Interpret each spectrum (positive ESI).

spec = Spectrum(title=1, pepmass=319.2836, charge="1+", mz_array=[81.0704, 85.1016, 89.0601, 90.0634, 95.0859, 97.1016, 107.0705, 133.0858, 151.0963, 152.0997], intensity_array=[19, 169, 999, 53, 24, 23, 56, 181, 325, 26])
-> Fragment formulas: 151.0963 C6H15O4+, 107.0705 C4H11O3+, 97.1016 C7H13+, 85.1016 C6H13+. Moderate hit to Triethylene Glycol Monododecyl Ether, CCCCCCCCCCCCOCCOCCOCCO; C18H38O4 as [M+H]+. The formula is firmer than the structure. Chain isomers are possible. Elutes at 5.3 min.

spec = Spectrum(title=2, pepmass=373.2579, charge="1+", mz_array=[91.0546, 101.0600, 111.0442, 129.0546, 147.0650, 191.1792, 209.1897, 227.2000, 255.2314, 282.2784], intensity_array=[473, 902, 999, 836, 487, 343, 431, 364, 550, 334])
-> Assigned ions: 111.0442 C6H7O2+, 101.0600 C5H9O2+. Likely formula C20H36O6 ([M+H]+, ion C20H37O6+). (p = 0.96). Elutes at 5.2 min.

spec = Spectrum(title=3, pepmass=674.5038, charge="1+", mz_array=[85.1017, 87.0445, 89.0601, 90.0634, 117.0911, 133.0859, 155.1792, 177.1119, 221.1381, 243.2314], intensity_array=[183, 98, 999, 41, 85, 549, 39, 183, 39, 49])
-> Assigned ions: 177.1119 C8H17O4+, 89.0601 C4H9O2+, 85.1017 C6H13+. Likely formula C33H68O12 ([M+NH4]+, ion C33H72NO12+). Class: Organooxygen compounds. (p = 0.99). Elutes at 5.4 min.
Possible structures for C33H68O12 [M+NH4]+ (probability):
CCCCCCCCCCCOCCOCCOCCOCCOCCOCCOCCOCCOCCOCCOCCO (55%)
other (45%)

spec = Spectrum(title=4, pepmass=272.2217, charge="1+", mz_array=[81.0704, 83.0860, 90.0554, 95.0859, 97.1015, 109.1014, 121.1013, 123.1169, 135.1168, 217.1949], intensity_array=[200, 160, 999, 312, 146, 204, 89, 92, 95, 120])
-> Main product ions: 95.0859 C7H11+, 90.0554 C3H8NO2+. Likely formula C15H29NO3 ([M+H]+, ion C15H30NO3+). Class: Carboxylic acids and derivatives. (p = 0.99). Elutes at 5.2 min.

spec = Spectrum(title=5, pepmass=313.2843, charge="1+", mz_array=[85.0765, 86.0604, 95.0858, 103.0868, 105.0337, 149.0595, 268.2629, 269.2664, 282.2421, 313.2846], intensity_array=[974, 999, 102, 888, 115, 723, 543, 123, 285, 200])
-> Assigned ions: 268.2629 C17H34NO+, 103.0868 C4H11N2O+, 86.0604 C4H8NO+, 85.0765 C4H9N2+. Likely formula C18H36N2O2 ([M+H]+, ion C18H37N2O2+). (p = 0.85). Elutes at 5.3 min.

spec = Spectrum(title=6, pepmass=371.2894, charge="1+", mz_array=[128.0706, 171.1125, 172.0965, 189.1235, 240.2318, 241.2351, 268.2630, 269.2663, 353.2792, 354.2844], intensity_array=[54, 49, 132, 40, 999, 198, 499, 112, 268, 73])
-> Fragment formulas: 353.2792 C20H37N2O3+, 268.2630 C17H34NO+, 240.2318 C15H30NO+, 172.0965 C8H14NO3+, 171.1125 C8H15N2O2+, 128.0706 C6H10NO2+. Likely formula C20H38N2O4 ([M+H]+, ion C20H39N2O4+). (p = 0.84). Elutes at 5.0 min.

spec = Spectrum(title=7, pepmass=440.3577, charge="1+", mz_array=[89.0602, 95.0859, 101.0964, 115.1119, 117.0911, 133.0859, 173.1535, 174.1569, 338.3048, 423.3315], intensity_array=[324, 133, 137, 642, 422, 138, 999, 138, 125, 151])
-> Fragments: 173.1535 C10H21O2+, 115.1119 C7H15O+. Likely formula C22H46O7 ([M+NH4]+, ion C22H50NO7+). Class: Organooxygen compounds. (p = 0.96). Elutes at 5.1 min.
Possible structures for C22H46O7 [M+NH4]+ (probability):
CCCCOCC(C)OCC(C)OCC(C)OCC(C)OCC(C)OCC(C)O (24%)
CCCCOC(C)COC(C)COC(C)COC(C)COC(C)COC(C)CO (7%)
other (69%)

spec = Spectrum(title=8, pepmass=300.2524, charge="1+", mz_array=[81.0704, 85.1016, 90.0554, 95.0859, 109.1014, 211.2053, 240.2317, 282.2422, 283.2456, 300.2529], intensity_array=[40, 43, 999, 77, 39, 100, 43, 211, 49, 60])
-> Fragment formulas: 282.2422 C17H32NO2+, 211.2053 C14H27O+, 95.0859 C7H11+, 90.0554 C3H8NO2+. Likely formula C17H33NO3 ([M+H]+, ion C17H34NO3+). Class: Carboxylic acids and derivatives. (p = 0.99). Elutes at 5.3 min.
Possible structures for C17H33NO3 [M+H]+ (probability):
3-(tetradecanoylamino)propanoic acid, CCCCCCCCCCCCCC(=O)NCCC(=O)O (38%)
other (62%)

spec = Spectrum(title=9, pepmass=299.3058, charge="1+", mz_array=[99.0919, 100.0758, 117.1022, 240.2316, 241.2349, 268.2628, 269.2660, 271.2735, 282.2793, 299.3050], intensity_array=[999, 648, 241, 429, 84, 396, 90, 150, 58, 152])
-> Fragments: 100.0758 C5H10NO+, 99.0919 C5H11N2+. Likely formula C18H38N2O ([M+H]+, ion C18H39N2O+). (p = 0.97). Elutes at 5.0 min.
Possible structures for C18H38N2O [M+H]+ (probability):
N-[3-(methylamino)propyl]tetradecanamide, CCCCCCCCCCCCCC(=O)NCCCNC (18%)
other (82%)

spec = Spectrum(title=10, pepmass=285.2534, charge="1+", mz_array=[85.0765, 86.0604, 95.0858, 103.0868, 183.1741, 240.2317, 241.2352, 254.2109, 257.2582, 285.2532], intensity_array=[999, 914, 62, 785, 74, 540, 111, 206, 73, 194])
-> Fragments: 103.0868 C4H11N2O+, 86.0604 C4H8NO+, 85.0765 C4H9N2+. Level 3: related to the [M+H]+ ion of GABA-C12:0, CCCCCCCCCCCC(=O)NCCCC(=O)O, with +HN -O (-0.9840 Da). Likely C16H32N2O2, observed as [M+H]+. The scaffold is a hypothesis. Elutes at 4.9 min.

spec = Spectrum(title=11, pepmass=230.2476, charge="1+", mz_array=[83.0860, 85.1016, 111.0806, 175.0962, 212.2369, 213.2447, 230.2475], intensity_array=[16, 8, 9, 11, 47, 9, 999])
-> Likely formula C14H31NO ([M+H]+, ion C14H32NO+). (p = 0.92). Elutes at 4.9 min.

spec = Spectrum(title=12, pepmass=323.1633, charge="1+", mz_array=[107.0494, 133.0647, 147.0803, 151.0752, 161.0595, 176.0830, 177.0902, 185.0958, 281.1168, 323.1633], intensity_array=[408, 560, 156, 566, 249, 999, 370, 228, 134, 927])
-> Peaks explained: 161.0595 C10H9O2+, 151.0752 C9H11O2+, 133.0647 C9H9O+, 107.0494 C7H7O+. Level 4: C21H23O3+. Elutes at 5.0 min.

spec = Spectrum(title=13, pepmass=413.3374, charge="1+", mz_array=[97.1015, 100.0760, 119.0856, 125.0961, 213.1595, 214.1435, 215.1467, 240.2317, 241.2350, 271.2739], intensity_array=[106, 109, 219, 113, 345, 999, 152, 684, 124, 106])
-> Assigned ions: 240.2317 C15H30NO+, 214.1435 C11H20NO3+. Formula C23H44N2O4 ([M+H]+), rings plus double bonds: 3. No structure assigned. Elutes at 5.1 min.

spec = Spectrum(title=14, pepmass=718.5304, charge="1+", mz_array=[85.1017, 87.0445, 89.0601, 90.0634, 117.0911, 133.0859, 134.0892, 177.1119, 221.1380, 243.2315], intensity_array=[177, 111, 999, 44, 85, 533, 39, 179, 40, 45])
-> Fragments: 177.1119 C8H17O4+, 89.0601 C4H9O2+. Likely formula C35H72O13 ([M+NH4]+, ion C35H76NO13+). Class: Organooxygen compounds. (p = 0.97). Elutes at 5.3 min.
Possible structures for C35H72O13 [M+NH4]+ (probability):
CCCCCCCCCCCOCCOCCOCCOCCOCCOCCOCCOCCOCCOCCOCCOCCO (48%)
other (52%)

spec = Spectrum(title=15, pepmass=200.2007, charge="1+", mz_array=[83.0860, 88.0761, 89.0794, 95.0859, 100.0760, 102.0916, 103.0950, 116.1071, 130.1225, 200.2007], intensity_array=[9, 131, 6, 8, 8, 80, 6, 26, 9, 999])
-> Peaks explained: 116.1071 C6H14NO+, 102.0916 C5H12NO+, 88.0761 C4H10NO+. Composition C12H26NO+; not identified further. Class: Fatty Acyls. (p = 1.00). Elutes at 5.1 min.

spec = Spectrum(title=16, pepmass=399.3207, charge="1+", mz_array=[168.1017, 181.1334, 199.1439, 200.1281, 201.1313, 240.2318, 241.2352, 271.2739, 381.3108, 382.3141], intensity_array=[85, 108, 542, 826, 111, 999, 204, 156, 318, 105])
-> Main product ions: 240.2318 C15H30NO+, 200.1281 C10H18NO3+, 199.1439 C10H19N2O2+. Likely formula C22H42N2O4 ([M+H]+, ion C22H43N2O4+). (p = 0.94). Elutes at 5.0 min.

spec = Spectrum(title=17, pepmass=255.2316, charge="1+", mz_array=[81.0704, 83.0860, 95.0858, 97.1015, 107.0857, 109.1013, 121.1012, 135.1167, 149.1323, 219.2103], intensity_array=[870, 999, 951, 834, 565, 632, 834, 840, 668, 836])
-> Peaks explained: 95.0858 C7H11+, 83.0860 C6H11+. Composition C16H31O2+; not identified further. Class: Fatty Acyls. (p = 1.00). Elutes at 5.2 min.

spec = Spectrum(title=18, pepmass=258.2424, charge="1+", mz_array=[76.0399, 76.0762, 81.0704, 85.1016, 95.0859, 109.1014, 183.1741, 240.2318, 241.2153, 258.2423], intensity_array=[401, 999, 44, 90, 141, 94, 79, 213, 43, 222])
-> Fragment formulas: 240.2318 C15H30NO+, 95.0859 C7H11+, 76.0762 C3H10NO+. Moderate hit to Lauric isopropanolamide, CCCCCCCCCCCC(=O)NCC(C)O; C15H31NO2 as [M+H]+. The formula is firmer than the structure. Branching and double-bond position are not determined by this spectrum. Belongs to Fatty Acyls. Elutes at 5.1 min.

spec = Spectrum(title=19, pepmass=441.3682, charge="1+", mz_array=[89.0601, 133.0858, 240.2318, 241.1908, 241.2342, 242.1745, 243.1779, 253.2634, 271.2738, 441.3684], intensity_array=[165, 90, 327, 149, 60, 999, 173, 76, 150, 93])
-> Main product ions: 271.2738 C16H35N2O+, 242.1745 C13H24NO3+, 240.2318 C15H30NO+. Likely formula C25H48N2O4 ([M+H]+, ion C25H49N2O4+). Class: Fatty Acyls. (p = 0.99). Elutes at 5.2 min.

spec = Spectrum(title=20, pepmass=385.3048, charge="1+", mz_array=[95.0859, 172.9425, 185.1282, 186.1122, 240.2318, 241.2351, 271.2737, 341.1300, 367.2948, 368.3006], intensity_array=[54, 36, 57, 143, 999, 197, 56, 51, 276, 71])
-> Assigned ions: 367.2948 C21H39N2O3+, 271.2737 C16H35N2O+, 240.2318 C15H30NO+, 186.1122 C9H16NO3+, 185.1282 C9H17N2O2+, 95.0859 C7H11+. Ion formula probably C21H41N2O4+. (p = 0.63). Elutes at 5.0 min.

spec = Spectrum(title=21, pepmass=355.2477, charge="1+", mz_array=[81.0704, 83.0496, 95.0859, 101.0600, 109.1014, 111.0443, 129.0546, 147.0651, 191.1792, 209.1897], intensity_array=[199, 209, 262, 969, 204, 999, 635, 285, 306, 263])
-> Fragment formulas: 191.1792 C14H23+, 129.0546 C6H9O3+, 111.0443 C6H7O2+, 101.0600 C5H9O2+. Composition C20H35O5+; not identified further. (p = 0.98). Elutes at 5.2 min.

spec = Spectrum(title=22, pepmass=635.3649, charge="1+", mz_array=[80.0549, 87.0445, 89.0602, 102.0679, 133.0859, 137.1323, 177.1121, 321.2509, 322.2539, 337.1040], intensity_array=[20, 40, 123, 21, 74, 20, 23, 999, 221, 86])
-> No confident match or formula. Elutes at 5.1 min.

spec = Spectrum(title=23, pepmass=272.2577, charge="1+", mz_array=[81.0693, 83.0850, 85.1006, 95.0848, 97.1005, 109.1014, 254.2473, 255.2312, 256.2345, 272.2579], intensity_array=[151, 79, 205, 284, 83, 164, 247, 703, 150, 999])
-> Assigned ions: 255.2312 C16H31O2+, 254.2473 C16H32NO+, 109.1014 C8H13+, 95.0848 C7H11+, 85.1006 C6H13+, 81.0693 C6H9+. Composition C16H34NO2+; not identified further. (p = 1.00). Elutes at 5.3 min.

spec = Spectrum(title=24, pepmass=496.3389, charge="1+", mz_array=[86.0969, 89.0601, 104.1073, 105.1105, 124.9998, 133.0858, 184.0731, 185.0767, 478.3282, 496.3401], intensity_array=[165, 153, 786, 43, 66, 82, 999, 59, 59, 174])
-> Fragment formulas: 184.0731 C5H15NO4P+, 124.9998 C2H6O4P+, 104.1073 C5H14NO+, 86.0969 C5H12N+. Level 3: LPC 16:0 | C24H50NO7P | [M+H]+. Branching and the place of the chain on the backbone are not determined. Elutes at 5.2 min.

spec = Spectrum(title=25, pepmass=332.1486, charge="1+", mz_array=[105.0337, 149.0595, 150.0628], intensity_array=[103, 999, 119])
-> Fragment formulas: 149.0595 C9H9O2+, 105.0337 C7H5O+. C18H18O5, seen as [M+NH4]+; assigned to Diethylene glycol dibenzoate, O=C(OCCOCCOC(=O)c1ccccc1)c1ccccc1. Class: Benzene and substituted derivatives. (p = 0.97). Elutes at 5.0 min.
Possible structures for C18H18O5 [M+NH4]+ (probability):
Diethylene glycol dibenzoate, O=C(OCCOCCOC(=O)c1ccccc1)c1ccccc1 (97%)
other (3%)

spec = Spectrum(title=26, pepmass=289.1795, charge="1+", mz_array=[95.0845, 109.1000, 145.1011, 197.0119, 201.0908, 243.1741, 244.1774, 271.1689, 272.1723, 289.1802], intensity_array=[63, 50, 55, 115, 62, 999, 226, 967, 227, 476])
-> Assigned ions: 271.1689 C18H23O2+, 243.1741 C17H23O+, 201.0908 C13H13O2+, 145.1011 C11H13+. Likely formula C18H24O3 ([M+H]+, ion C18H25O3+). (p = 0.91). Elutes at 5.0 min.

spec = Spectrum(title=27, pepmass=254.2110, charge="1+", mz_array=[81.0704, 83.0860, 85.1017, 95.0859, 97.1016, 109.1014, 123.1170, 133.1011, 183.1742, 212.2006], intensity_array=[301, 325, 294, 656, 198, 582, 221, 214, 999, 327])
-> Not annotated. Elutes at 5.0 min.

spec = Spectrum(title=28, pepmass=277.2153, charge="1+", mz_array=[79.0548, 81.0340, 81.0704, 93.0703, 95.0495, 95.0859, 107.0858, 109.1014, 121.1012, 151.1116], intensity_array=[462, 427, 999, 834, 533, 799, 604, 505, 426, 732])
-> Not annotated. Elutes at 5.3 min.

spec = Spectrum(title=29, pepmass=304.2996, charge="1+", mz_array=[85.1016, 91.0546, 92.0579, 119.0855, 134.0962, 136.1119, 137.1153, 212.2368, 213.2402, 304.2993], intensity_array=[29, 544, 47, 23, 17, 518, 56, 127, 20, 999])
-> Fragments: 212.2368 C14H30N+, 136.1119 C9H14N+, 91.0546 C7H7+. Composition C21H38N+; not identified further. Class: Benzene and substituted derivatives. (p = 1.00). Elutes at 5.2 min.

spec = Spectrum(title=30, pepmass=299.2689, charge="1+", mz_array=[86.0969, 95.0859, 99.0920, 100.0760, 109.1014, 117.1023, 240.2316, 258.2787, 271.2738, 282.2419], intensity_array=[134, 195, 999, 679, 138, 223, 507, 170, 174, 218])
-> Peaks explained: 240.2316 C15H30NO+, 117.1023 C5H13N2O+, 100.0760 C5H10NO+, 99.0920 C5H11N2+. Likely formula C17H34N2O2 ([M+H]+, ion C17H35N2O2+). (p = 0.86). Elutes at 5.2 min.
Possible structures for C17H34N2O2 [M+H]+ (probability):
CCCCCCCCCCCC(=O)NCCCN(C)C=O (in silico) (8%)
CCCCCCCCCCCC(=O)NCCCCNC=O (in silico) (3%)
other (89%)

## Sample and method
Source given for the study: environmental samples
MS platform: Q Exactive
Study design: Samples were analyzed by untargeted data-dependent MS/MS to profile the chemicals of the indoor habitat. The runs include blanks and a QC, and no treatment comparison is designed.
Extract: 50% ethanol swab
Material: surface swab
Setting: roommates apartment
Study: MS Human Habitat Group 4
Accession: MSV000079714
